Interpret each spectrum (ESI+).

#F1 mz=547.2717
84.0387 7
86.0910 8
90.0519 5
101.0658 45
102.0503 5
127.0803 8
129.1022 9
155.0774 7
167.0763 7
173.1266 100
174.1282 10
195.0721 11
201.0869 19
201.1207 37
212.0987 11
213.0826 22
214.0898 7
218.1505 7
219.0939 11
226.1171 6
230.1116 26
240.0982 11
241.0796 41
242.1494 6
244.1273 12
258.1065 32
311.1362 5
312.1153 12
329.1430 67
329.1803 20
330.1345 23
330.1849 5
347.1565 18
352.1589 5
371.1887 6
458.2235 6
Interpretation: Ion C22H39N6O10+, likely [M+H]+ of C22H38N6O10; structure open. Likely class: Carboxylic acids and derivatives. It comes off at 0.6 min.
Assigned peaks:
m/z 129.1022 C6H13N2O+
m/z 195.0721 C4H11N4O5+
m/z 213.0826 C4H13N4O6+
m/z 218.1505 C9H20N3O3+
m/z 226.1171 C10H16N3O3+
m/z 240.0982 C10H14N3O4+
m/z 242.1494 C11H20N3O3+
m/z 244.1273 C10H18N3O4+
m/z 311.1362 C13H19N4O5+
m/z 347.1565 C13H23N4O7+
m/z 458.2235 C19H32N5O8+ loss of C3H7NO2

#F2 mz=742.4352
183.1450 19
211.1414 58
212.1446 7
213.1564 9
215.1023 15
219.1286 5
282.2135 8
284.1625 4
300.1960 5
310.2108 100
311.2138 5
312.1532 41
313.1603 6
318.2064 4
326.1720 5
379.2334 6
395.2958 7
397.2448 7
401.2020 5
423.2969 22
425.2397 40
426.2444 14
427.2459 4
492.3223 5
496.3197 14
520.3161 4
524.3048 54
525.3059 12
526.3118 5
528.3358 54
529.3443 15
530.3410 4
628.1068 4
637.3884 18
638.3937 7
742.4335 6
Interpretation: Ion C34H60N7O11+, likely [M+H]+ of C34H59N7O11; structure open. It comes off at 3.6 min.
Assigned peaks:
m/z 282.2135 C10H28N5O4+
m/z 310.2108 C16H28N3O3+
m/z 318.2064 C19H28NO3+
m/z 637.3884 C31H53N6O8+ loss of C3H7NO3
m/z 742.4335 precursor

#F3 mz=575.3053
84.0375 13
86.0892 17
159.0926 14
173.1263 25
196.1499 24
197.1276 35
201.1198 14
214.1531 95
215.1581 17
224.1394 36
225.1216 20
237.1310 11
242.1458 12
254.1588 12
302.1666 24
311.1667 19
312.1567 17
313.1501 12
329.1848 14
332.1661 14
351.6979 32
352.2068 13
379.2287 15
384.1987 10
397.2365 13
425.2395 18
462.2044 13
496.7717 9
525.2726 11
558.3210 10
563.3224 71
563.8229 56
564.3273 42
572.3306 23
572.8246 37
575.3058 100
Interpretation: No annotation. It comes off at 4.1 min.

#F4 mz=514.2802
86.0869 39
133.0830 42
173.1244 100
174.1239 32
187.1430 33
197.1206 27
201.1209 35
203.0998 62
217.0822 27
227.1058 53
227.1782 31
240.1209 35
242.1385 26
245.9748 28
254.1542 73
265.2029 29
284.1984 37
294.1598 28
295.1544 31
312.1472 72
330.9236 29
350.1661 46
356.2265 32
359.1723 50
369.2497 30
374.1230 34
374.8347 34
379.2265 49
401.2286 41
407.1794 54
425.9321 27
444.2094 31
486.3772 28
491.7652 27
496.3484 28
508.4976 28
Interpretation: Unknown. It comes off at 4.1 min.

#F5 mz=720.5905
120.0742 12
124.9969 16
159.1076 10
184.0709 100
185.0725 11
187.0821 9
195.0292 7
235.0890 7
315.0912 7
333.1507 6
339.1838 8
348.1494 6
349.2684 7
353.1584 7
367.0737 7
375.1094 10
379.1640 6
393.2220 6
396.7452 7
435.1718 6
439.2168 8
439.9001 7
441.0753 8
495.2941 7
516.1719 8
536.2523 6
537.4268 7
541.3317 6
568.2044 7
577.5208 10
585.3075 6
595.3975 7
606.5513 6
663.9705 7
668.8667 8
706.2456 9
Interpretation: [M+H]+ of PC O-32:0, C40H82NO7P (rule-based lipid annotation). Only the total of carbons and double bonds is known. It comes off at 6.6 min.
Assigned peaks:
m/z 537.4268 C29H62O6P+ loss of C11H21NO
m/z 577.5208 C37H69O4+ loss of C3H14NO3P
m/z 606.5513 C35H77NO4P+ loss of C5H6O3

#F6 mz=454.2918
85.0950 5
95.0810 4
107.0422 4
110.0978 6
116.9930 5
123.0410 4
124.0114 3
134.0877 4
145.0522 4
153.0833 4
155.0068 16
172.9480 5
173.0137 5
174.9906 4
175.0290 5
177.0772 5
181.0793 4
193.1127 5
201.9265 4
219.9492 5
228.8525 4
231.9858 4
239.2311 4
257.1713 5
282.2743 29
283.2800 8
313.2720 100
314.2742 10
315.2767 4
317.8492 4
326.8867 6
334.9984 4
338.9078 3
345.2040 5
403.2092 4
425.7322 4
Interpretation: LPE 16:0, C21H44NO7P, [M+H]+; lysophosphatidylethanolamine by its class-specific fragments. It comes off at 6.7 min.
Assigned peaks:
m/z 313.2720 C19H37O3+ loss of C2H8NO4P
m/z 345.2040 C14H34O7P+ loss of C7H11N

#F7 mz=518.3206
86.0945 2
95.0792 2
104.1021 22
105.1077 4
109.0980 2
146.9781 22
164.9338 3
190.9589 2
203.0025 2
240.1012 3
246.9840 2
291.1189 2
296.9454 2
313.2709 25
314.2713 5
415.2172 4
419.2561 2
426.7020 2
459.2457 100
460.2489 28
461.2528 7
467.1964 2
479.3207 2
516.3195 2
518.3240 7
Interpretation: Ion formula C24H50NNaO7P+; adduct and structure open. Likely class: Glycerophospholipids. It comes off at 6.7 min.
Assigned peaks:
m/z 313.2709 C19H37O3+
m/z 459.2457 C21H41NaO7P+ loss of C3H9N

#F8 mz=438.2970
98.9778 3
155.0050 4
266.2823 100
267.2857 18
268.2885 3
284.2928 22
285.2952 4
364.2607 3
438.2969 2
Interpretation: Level 3: C21H44NO6P | [M+H]+ | LPE O-16:1 or isomer. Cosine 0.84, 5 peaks. It comes off at 6.8 min.
Assigned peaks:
m/z 266.2823 C18H36N+ loss of C3H9O6P
m/z 284.2928 C18H38NO+ loss of C3H7O5P
m/z 364.2607 C18H39NO4P+ loss of C3H6O2
m/z 438.2969 precursor

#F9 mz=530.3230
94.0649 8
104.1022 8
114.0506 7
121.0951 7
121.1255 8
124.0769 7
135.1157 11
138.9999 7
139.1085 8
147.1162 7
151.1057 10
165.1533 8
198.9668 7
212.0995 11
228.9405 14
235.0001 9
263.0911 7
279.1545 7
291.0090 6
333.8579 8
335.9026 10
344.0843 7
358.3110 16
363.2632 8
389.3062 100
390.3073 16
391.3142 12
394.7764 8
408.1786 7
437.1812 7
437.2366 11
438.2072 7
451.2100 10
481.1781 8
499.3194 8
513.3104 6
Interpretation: LPE 22:4, C27H48NO7P, [M+H]+; lysophosphatidylethanolamine by its class-specific fragments. Double-bond position and branching are not determined. It comes off at 6.8 min.
Assigned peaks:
m/z 94.0649 C6H8N+
m/z 124.0769 C7H10NO+
m/z 135.1157 C10H15+
m/z 147.1162 C11H15+
m/z 358.3110 C24H40NO+ loss of C3H9O6P
m/z 363.2632 C19H40O4P+ loss of C8H9NO3
m/z 389.3062 C25H41O3+ loss of C2H8NO4P

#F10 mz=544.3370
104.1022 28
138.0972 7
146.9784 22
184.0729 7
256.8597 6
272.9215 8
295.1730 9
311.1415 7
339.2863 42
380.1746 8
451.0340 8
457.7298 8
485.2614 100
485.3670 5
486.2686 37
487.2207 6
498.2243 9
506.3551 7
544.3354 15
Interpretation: Ion C26H52NNaO7P+, likely [M+Na]+ of C26H52NO7P; structure open. Likely class: Glycerophospholipids. It comes off at 6.9 min.
Assigned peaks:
m/z 485.2614 C23H43NaO7P+ loss of C3H9N
m/z 544.3354 precursor

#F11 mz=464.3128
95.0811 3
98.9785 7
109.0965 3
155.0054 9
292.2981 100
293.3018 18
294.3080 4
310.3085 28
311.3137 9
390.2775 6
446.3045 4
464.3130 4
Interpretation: Tentative: LPE O-18:2 (C23H46NO6P, [M+H]+). The chain is known only by its carbons and double bonds. Compound class: ether lysophosphatidylethanolamine. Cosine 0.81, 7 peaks. It comes off at 7.0 min.
Assigned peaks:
m/z 292.2981 C20H38N+ loss of C3H9O6P
m/z 310.3085 C20H40NO+ loss of C3H7O5P
m/z 390.2775 C20H41NO4P+ loss of C3H6O2
m/z 446.3045 C23H45NO5P+ loss of H2O
m/z 464.3130 precursor

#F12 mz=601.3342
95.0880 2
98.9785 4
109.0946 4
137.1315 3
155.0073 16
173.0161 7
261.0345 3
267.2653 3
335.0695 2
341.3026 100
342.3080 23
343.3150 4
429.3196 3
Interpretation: [M+H]+ of LPI 18:0, C27H53O12P. It comes off at 7.2 min.
Assigned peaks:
m/z 341.3026 C21H41O3+

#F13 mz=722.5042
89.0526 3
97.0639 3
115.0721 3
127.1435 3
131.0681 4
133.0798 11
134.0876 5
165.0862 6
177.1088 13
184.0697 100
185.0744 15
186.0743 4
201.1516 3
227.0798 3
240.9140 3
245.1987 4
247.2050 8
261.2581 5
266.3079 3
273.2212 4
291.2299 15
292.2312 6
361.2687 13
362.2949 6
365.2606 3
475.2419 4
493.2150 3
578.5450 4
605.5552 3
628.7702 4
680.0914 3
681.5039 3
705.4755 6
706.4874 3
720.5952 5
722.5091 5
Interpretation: Not annotated. It comes off at 7.3 min.

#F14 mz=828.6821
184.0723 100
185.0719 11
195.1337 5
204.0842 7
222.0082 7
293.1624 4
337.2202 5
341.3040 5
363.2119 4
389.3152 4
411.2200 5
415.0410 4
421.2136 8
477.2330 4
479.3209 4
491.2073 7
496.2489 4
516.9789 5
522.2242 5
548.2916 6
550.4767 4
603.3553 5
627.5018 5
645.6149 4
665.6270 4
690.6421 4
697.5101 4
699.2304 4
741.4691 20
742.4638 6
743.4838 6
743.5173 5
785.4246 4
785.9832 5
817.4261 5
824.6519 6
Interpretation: ether phosphatidylcholine; PC O-40:2; C48H94NO7P; [M+H]+. It comes off at 7.3 min.
Assigned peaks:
m/z 341.3040 C21H41O3+
m/z 389.3152 C22H46O3P+

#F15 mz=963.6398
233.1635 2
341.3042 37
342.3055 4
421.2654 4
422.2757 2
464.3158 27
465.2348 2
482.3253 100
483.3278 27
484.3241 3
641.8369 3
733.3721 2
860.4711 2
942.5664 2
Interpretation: Ion formula C46H97N2O14P2+; adduct and structure open. Likely class: Glycerophospholipids. It comes off at 7.3 min.

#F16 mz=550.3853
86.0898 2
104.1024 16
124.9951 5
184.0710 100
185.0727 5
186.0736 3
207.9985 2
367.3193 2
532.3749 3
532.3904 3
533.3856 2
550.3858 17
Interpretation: Ion formula C28H57NO7P+; adduct and structure open. Likely class: Glycerophospholipids. It comes off at 7.5 min.

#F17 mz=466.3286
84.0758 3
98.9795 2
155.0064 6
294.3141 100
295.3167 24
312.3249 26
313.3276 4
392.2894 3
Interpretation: Ion formula C23H49NO6P+; adduct and structure open. Likely class: Glycerophospholipids. It comes off at 7.5 min.
Assigned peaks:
m/z 294.3141 C20H40N+ loss of C3H9O6P
m/z 312.3249 C20H42NO+ loss of C3H7O5P

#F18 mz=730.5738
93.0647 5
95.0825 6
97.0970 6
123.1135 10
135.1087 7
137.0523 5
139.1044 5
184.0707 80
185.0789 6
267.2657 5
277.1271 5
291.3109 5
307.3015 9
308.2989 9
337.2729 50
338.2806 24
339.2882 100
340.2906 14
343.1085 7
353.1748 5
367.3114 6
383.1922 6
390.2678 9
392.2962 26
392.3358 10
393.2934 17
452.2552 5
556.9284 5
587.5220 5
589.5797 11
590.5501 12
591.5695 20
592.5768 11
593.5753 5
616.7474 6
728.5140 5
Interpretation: Ion formula C41H81NO7P+; adduct and structure open. Likely class: Glycerophospholipids. It comes off at 7.5 min.
Assigned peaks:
m/z 185.0789 C9H13O4+
m/z 267.2657 C18H35O+
m/z 307.3015 C21H39O+
m/z 337.2729 C21H37O3+
m/z 339.2882 C21H39O3+
m/z 590.5501 C38H72NO3+ loss of C3H9O4P
m/z 591.5695 C39H75O3+ loss of C2H6NO4P

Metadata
Species: Homo sapiens
MS platform: maXis
Sample metadata: extract: ethyl acetate and methanol; material: sputum; clinical group: cystic fibrosis; method: Bruker maXis Impact II, C18 reversed-phase LC-MS/MS
Study: Longitudinal CF Sputum Samples
Repository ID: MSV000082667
